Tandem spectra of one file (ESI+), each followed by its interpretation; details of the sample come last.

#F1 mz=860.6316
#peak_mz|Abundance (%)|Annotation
59.0626|1|
184.0713|4|
352.2846|1|
675.6237|100|
784.6447|3|
802.6284|23|C45H89NO8P+ loss of C2H2O2
860.6327|66|C47H91NO10P+ (precursor)
Which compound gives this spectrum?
PS 41:1, C47H90NO10P, [M+H]+; phosphatidylserine by its class-specific fragments. Retention time: 7.8 min.

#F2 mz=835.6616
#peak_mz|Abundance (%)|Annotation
652.5988|13|
776.5889|24|C44H84NNaO6P+ loss of C3H9N
835.6635|100|C47H93N2NaO6P+ (precursor)
Best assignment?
[M+Na]+ of SM 42:2;O2, C47H93N2O6P. (p = 0.95). Retention time: 8.0 min.

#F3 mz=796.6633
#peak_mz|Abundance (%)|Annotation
250.2516|3|
264.2690|21|C18H34N+
282.2794|2|
598.5876|15|
600.6073|2|
616.5985|45|C45H76+•
634.6088|6|
655.5605|7|
778.6509|100|C47H88NO7+ loss of H2O
796.6583|45|C47H90NO8+ (precursor)
Identity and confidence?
Ion C47H90NO8+, likely [M+H]+ of C47H89NO8; structure open. (p = 1.00). Retention time: 7.7 min.

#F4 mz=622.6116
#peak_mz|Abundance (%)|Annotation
252.2691|4|
264.2686|42|C18H34N+
266.2848|7|C18H36N+
282.2805|6|C18H36NO+
337.2744|6|C21H37O3+
339.2898|100|C21H39O3+
574.5881|2|
586.5884|8|C40H76NO+ loss of 2 H2O
604.6003|79|C40H78NO2+ loss of H2O
605.5489|4|
Best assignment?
ceramide; Cer 18:1;O2/22:0; C40H79NO3; [M+H]+. Retention time: 8.6 min.

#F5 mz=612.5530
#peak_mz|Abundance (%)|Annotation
239.2367|3|
257.2474|2|
265.2522|3|
311.2571|2|
313.2726|95|C19H37O3+
339.2881|96|C21H39O3+
341.3047|2|
577.5142|100|
595.5270|12|C37H71O5+ loss of NH3
612.5516|17|C37H74NO5+ (precursor)
Annotation?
DG 16:0_18:1, C37H70O5, [M+NH4]+; diacylglycerol by its class-specific fragments. Double-bond positions are not determined. Retention time: 8.0 min.

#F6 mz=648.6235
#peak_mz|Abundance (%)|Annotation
252.2688|5|C17H34N+
264.2686|45|C18H34N+
282.2800|6|C18H36NO+
327.2878|4|C20H39O3+
600.5982|2|
612.6039|9|C42H78NO+ loss of 2 H2O
613.5152|1|
630.6158|100|C42H80NO2+ loss of H2O
631.5333|1|
648.6242|27|C42H82NO3+ (precursor)
Identity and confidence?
Cer 18:1;O2/24:1, C42H81NO3, [M+H]+; ceramide by its class-specific fragments. Retention time: 8.0 min.

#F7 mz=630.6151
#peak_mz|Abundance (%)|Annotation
252.2673|4|C17H34N+
264.2682|45|C18H34N+
282.2779|7|C18H36NO+
366.3663|1|
600.6057|2|C41H78NO+ loss of CH2O
612.6047|11|C42H78NO+ loss of H2O
630.6154|100|C42H80NO2+ (precursor)
Identity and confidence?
The ion is C42H80NO2+. (p = 1.00). Retention time: 8.0 min.

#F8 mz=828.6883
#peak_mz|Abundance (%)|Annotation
264.2678|21|C18H34N+
384.3826|11|C24H50NO2+
618.6130|26|C45H78+•
630.6110|63|C46H78+•
632.6293|23|C46H80+•
648.6212|100|C46H80O+•
666.6342|16|C46H82O2+•
810.6708|97|
812.5399|10|
828.6821|24|
Which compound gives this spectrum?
Ion C48H94NO9+, likely [M+H]+ of C48H93NO9; structure open. Class: Sphingolipids. (p = 0.99). Retention time: 8.3 min.

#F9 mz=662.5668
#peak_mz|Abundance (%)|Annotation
313.2743|36|C19H37O3+
315.2700|12|C22H35O+
337.2725|11|C21H37O3+
339.2896|45|C21H39O3+
363.2900|34|C23H39O3+
365.3018|7|
389.3044|32|C25H41O3+
627.5358|86|C41H71O4+ loss of H2O + NH3
645.5424|79|C41H73O5+ loss of NH3
662.5691|100|C41H76NO5+ (precursor)
Annotation?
Fragments are those of a diacylglycerol. Mass fits DG 38:4, C41H72O5, as [M+NH4]+. Retention time: 7.9 min.

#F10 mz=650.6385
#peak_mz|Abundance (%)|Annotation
252.2687|4|
264.2689|50|C18H34N+
282.2802|7|C18H36NO+
341.3025|2|
579.5300|3|
602.6183|3|
614.6208|10|C42H80NO+ loss of 2 H2O
632.6299|100|C42H82NO2+ loss of H2O
633.5634|2|
650.6374|49|
Which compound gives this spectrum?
Lipid: Cer 18:1;O2/24:0 (C42H83NO3, [M+H]+). Double-bond positions are not determined. Retention time: 8.4 min.

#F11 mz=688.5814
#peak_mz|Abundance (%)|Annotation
201.1663|3|
215.1799|4|C16H23+
295.2401|8|C22H31+
313.2519|13|C22H33O+
341.3033|49|C21H41O3+
367.3181|9|
387.2874|37|C25H39O3+
653.5458|38|
671.5565|61|C43H75O5+ loss of NH3
688.5811|100|C43H78NO5+ (precursor)
Which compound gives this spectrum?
Head-group and chain ions give diacylglycerol: DG 18:0_22:5, C43H74O5, [M+NH4]+. Retention time: 8.2 min.

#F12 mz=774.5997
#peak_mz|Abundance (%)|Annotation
184.0737|11|C5H15NO4P+
633.5767|100|
774.6083|64|C43H85NO8P+ (precursor)
Best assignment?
The ion is C43H85NO8P+. (p = 0.96). Retention time: 8.1 min.

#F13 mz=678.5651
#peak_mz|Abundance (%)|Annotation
263.2368|3|C18H31O+
379.2834|10|C23H39O4+
381.2994|38|C23H41O4+
383.3136|2|C23H43O4+
407.3145|47|C25H43O4+
409.3312|4|C25H45O4+
573.4849|47|C37H65O4+
601.5176|5|C39H69O4+ loss of C2H7NO2
661.5350|5|
678.5625|100|C41H76NO6+ (precursor)
What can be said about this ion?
Ion C41H76NO6+, likely [M+NH4]+ of C41H72O6; structure open. (p = 0.99). Retention time: 8.2 min.

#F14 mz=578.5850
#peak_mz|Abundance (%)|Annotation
266.2834|33|C18H36N+
284.2941|5|C18H38NO+
312.3251|13|C20H42NO+
560.5709|31|
578.5848|100|C38H76NO2+ (precursor)
What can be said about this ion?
The ion is C38H76NO2+. (p = 1.00). Retention time: 8.2 min.
Chance of each structure for C38H75NO2 [M+H]+: N-[(E,2S,3R)-3-hydroxyoctadec-4-en-2-yl]icosanamide, CCCCCCCCCCCCCC=CC(O)C(C)NC(=O)CCCCCCCCCCCCCCCCCCC, p=0.30; N-[(E,2R)-1-hydroxyoctadec-4-en-2-yl]icosanamide, CCCCCCCCCCCCCC=CCC(CO)NC(=O)CCCCCCCCCCCCCCCCCCC, p=0.05; something else, p=0.65

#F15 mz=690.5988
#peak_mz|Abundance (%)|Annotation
203.1798|4|C15H23+
217.1941|5|C16H25+
231.2103|2|
297.2573|12|C22H33+
315.2679|30|C22H35O+
341.3045|98|C21H41O3+
389.3037|76|C25H41O3+
655.5616|57|C43H75O4+ loss of H2O + NH3
673.5724|100|C43H77O5+ loss of NH3
690.5971|85|C43H80NO5+ (precursor)
Best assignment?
Head-group and chain ions give diacylglycerol: DG 18:0_22:4, C43H76O5, [M+NH4]+. Retention time: 8.5 min.

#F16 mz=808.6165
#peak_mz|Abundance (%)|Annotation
294.3138|2|C20H40N+
307.2982|3|C21H39O+
389.3028|3|
392.2918|33|C20H43NO4P+
417.3350|75|C27H45O3+
466.3265|1|C23H49NO6P+
540.3407|7|
667.5984|26|
790.6053|4|
808.6142|100|C47H87NO7P+ (precursor)
Best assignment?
C47H86NO7P, [M+H]+: PE O-42:5 or an isomer (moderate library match). Retention time: 8.2 min.

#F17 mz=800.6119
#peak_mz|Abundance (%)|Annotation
184.0739|2|
264.2685|1|
265.2640|2|
321.3152|1|
602.5982|2|
620.6168|4|C44H78N+
659.5923|100|
782.6686|11|
800.6128|49|C45H87NO8P+ (precursor)
Which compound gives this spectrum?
Level 3: PE 40:2 | C45H86NO8P | [M+H]+. Retention time: 8.1 min.

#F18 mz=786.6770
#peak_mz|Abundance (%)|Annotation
184.0725|4|
266.2829|2|C18H36N+
284.2939|6|C18H38NO+
302.3044|2|C18H40NO2+
340.3561|3|C22H46NO+
588.6027|3|
606.6141|64|C44H78+•
624.6246|100|C44H80O+•
768.6620|3|
786.6721|46|
Best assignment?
C46H91NO8, seen as [M+H]+: HexCer 40:0;O2. Retention time: 8.2 min.

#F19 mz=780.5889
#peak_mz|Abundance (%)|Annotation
294.3158|6|C20H40N+
307.2991|8|C21H39O+
389.3027|100|C25H41O3+
392.2903|72|C20H43NO4P+
417.3350|4|
466.3266|4|C23H49NO6P+
512.3109|14|C27H47NO6P+
639.5662|53|
762.5748|7|C45H81NO6P+ loss of H2O
780.5813|71|
Annotation?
[M+H]+ of C45H82NO7P. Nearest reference: PE O-40:5; the fit is partial. Retention time: 7.7 min.

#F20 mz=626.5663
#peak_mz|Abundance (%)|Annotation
265.2517|1|
313.2741|2|
325.2751|7|C20H37O3+
327.2892|39|C20H39O3+
339.2899|41|C21H39O3+
341.3058|7|C21H41O3+
353.3053|2|
591.5331|100|C38H71O4+ loss of H2O + NH3
609.5455|7|C38H73O5+ loss of NH3
626.5721|32|C38H76NO5+ (precursor)
Which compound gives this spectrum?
Fragments are those of a diacylglycerol. Mass fits DG 17:0_18:1, C38H72O5, as [M+NH4]+. Retention time: 8.3 min.

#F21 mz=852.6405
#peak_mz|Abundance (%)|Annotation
184.0734|22|
425.3997|5|C27H53O3+
493.3860|100|
603.5297|26|
669.5758|10|
672.6572|6|
711.6247|70|C45H84NaO4+
793.5737|11|C44H83NaO8P+ loss of C3H9N
817.6818|20|
834.7089|21|
Best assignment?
The ion is C47H92NNaO8P+. Another ion of the same compound would help confirm this. (p = 0.90). Retention time: 8.6 min.

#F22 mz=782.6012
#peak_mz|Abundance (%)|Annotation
184.0728|2|
388.2597|4|C20H39NO4P+
391.3194|36|C25H43O3+
392.2906|15|C20H43NO4P+
393.3338|5|C25H45O3+
395.3519|10|C25H47O3+
419.3515|2|
514.3253|2|
641.5827|18|
782.5977|100|C45H85NO7P+ (precursor)
Identity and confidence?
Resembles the [M+H]+ spectrum of PE O-38:3 (m/z 756.5902); the precursor differs by +C2H2. (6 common, 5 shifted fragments) Ion C45H85NO7P+, neutral C45H84NO7P. The link is tentative. Retention time: 8.1 min.

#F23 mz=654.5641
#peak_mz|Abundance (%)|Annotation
239.2383|2|
265.2530|2|
355.2839|36|C21H39O4+
381.3000|52|C23H41O4+
383.3169|20|C23H43O4+
409.3314|10|C25H45O4+
549.4855|28|C35H65O4+
577.5165|16|C37H69O4+ loss of C2H7NO2
636.6515|28|
654.5638|100|C39H76NO6+ (precursor)
Best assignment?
Ion C39H76NO6+, likely [M+NH4]+ of C39H72O6; structure open. (p = 0.97). Retention time: 8.5 min.

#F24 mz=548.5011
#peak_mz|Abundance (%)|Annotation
107.0504|24|C7H7O+
149.0603|67|C9H9O2+
163.1123|12|C11H15O+
167.0708|36|C9H11O3+
205.1225|7|C13H17O2+
219.1734|6|C15H23O+
419.3514|100|C27H47O3+
475.4136|87|C31H55O3+ loss of C4H11N
531.4763|19|C35H63O3+ loss of NH3
548.5029|47|C35H66NO3+ (precursor)
Identity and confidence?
The ion is C35H66NO3+. (p = 1.00). Retention time: 8.2 min.

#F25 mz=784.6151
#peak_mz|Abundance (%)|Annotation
305.2849|1|
339.2893|2|
390.2765|25|
392.2916|7|C20H43NO4P+
393.3358|18|C25H45O3+
395.3515|57|C25H47O3+
518.3578|4|C27H53NO6P+
643.5995|25|C43H79O3+
766.6236|5|
784.6154|100|C45H87NO7P+ (precursor)
Identity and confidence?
Ion C45H87NO7P+, likely [M+H]+ of C45H86NO7P; structure open. (p = 0.99). Retention time: 8.4 min.

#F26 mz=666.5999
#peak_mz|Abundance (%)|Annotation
291.2682|2|
337.2738|3|
339.2894|14|C21H39O3+
341.3052|40|C21H41O3+
365.3044|42|C23H41O3+
367.3210|15|C23H43O3+
369.3349|4|
631.5626|100|C41H75O4+ loss of H2O + NH3
649.5681|7|
666.6022|42|C41H80NO5+ (precursor)
Identity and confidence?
diacylglycerol; DG 38:2; C41H76O5; [M+NH4]+. Retention time: 8.6 min.

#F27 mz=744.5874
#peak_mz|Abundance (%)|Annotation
100.1130|3|C6H14N+
184.0739|3|C5H15NO4P+
321.3160|2|C22H41O+
339.2895|45|C21H39O3+
353.3040|8|C22H41O3+
392.2909|4|C20H43NO4P+
406.3075|23|C21H45NO4P+
462.2949|3|C23H45NO6P+
603.5668|21|
744.5866|100|C42H83NO7P+ (precursor)
Annotation?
The ion is C42H83NO7P+. (p = 0.99). Retention time: 8.1 min.

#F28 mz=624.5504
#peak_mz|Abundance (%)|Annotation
263.2372|3|
265.2698|2|
325.2714|28|
327.2895|29|C20H39O3+
337.2716|30|C21H37O3+
339.2874|36|C21H39O3+
589.5155|100|C38H69O4+ loss of H2O + NH3
606.5997|6|
607.5276|9|C38H71O5+ loss of NH3
624.5545|45|C38H74NO5+ (precursor)
Identity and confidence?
Level 3: DG 35:2 | C38H70O5 | [M+NH4]+. Retention time: 7.9 min.

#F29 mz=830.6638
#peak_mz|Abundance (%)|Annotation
184.0741|25|C5H15NO4P+
632.6296|6|
633.6337|6|C46H81+
650.6399|42|
668.6493|71|
689.6273|4|
795.6840|17|
812.6841|4|
813.6943|11|
830.6597|100|C47H93NO8P+ (precursor)
Best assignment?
The ion is C47H93NO8P+. (p = 0.94). Retention time: 8.5 min.

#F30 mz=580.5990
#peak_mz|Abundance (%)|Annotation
57.0739|2|
71.0881|2|
95.0876|2|
239.2348|2|
240.2419|2|
268.3008|52|C18H38N+
286.3121|9|C18H40NO+
312.3260|15|C20H42NO+
562.5901|47|C38H76NO+ loss of H2O
580.5931|100|
What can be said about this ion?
Ion C38H78NO2+, likely [M+H]+ of C38H77NO2; structure open. (p = 0.98). Retention time: 8.6 min.
Chance of each structure for C38H77NO2 [M+H]+: N-[(2S,3R)-3-hydroxyoctadecan-2-yl]icosanamide, CCCCCCCCCCCCCCCCCCCC(=O)NC(C)C(O)CCCCCCCCCCCCCCC, p=0.29; N-(1-hydroxyoctadecan-2-yl)icosanamide, CCCCCCCCCCCCCCCCCCCC(=O)NC(CO)CCCCCCCCCCCCCCCC, p=0.10; something else, p=0.61

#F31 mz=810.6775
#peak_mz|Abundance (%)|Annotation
252.2692|5|C17H34N+
264.2691|22|C18H34N+
282.2795|3|C18H36NO+
384.3818|4|C24H50NO2+
618.6165|10|C41H80NO2+
630.6146|58|C42H80NO2+
632.6314|13|C42H82NO2+
648.6269|26|C42H82NO3+
792.6665|7|C48H90NO7+ loss of H2O
810.6738|100|C48H92NO8+ (precursor)
Identity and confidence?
Head-group and chain ions give hexosylceramide: HexCer 18:1;O2/24:1, C48H91NO8, [M+H]+. Retention time: 8.3 min.

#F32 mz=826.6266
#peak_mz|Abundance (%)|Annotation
184.0730|6|C5H15NO4P+
264.2667|4|
265.2706|3|
628.6169|6|
644.6292|2|
645.6358|4|
646.6359|18|
664.6571|6|
685.6078|100|
808.6830|52|
Which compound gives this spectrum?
The ion is C47H89NO8P+. (p = 0.91). Retention time: 8.2 min.

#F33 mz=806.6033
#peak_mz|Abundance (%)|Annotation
184.0731|3|C5H15NO4P+
389.3030|4|C25H41O3+
390.2741|15|C24H38O4+•
415.3188|1|
417.3344|37|C27H45O3+
418.3047|2|
540.3408|3|
665.5826|15|
788.5911|1|
806.6014|100|C47H85NO7P+ (precursor)
What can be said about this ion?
The ion is C47H85NO7P+. (p = 0.99). Retention time: 7.8 min.

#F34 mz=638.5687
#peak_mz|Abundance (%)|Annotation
135.1177|1|
247.2412|2|
265.2522|4|
338.2084|1|
339.2876|100|C21H39O3+
603.5292|76|
621.5416|10|C39H73O5+ loss of NH3
638.5657|17|C39H76NO5+ (precursor)
What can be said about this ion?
DG 18:1_18:1, C39H72O5, [M+NH4]+; diacylglycerol by its class-specific fragments. Retention time: 8.1 min.

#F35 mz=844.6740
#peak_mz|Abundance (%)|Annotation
86.0989|1|
125.0013|3|
184.0740|28|C5H15NO4P+
184.8517|1|
184.9642|2|
185.0721|1|
580.4310|2|C30H63NO7P+
661.6084|1|
841.9666|7|
844.6685|100|
Identity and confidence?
Fragments are those of a phosphatidylcholine. Mass fits PC 40:1, C48H94NO8P, as [M+H]+. Retention time: 8.6 min.

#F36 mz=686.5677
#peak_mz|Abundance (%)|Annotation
227.1799|2|
269.2309|2|
293.2249|6|C22H29+
311.2364|13|C22H31O+
340.2168|2|
341.3039|100|C21H41O3+
385.2733|17|C25H37O3+
651.5296|19|
669.5416|22|C43H73O5+ loss of NH3
686.5662|85|C43H76NO5+ (precursor)
What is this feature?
Fragments are those of a diacylglycerol. Mass fits DG 18:0_22:6, C43H72O5, as [M+NH4]+. Retention time: 8.1 min.

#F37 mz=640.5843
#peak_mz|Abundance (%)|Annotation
265.2525|3|
267.2689|1|
285.2780|1|
313.2737|2|
339.2888|83|C21H39O3+
341.3040|87|C21H41O3+
367.3188|2|
605.5453|100|
623.5582|11|C39H75O5+ loss of NH3
640.5836|18|C39H78NO5+ (precursor)
What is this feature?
Fragments are those of a diacylglycerol. Mass fits DG 18:0_18:1, C39H74O5, as [M+NH4]+. Retention time: 8.5 min.

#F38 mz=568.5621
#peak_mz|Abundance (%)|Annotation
266.2837|6|C18H36N+
284.2946|20|C18H38NO+
294.3145|1|
302.3036|5|C18H40NO2+
532.5210|1|
532.5462|5|C36H70NO+ loss of 2 H2O
550.5505|95|
568.5608|100|C36H74NO3+ (precursor)
Annotation?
C36H73NO3, seen as [M+H]+: Cer 36:0;O2. Retention time: 7.7 min.

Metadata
Sample origin: Mus musculus
Study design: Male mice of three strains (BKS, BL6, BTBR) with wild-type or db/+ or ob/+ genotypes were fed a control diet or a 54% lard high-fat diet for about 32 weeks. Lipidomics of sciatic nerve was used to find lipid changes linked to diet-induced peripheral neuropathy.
Strain: BL6 (C57BL/6J)
Material: sciatic nerve
Treatment: high-fat diet (54% kcal lard)
Time: 36 weeks of age
Method: QTOF positive mode
Genotype: db/+ heterozygote
Dataset: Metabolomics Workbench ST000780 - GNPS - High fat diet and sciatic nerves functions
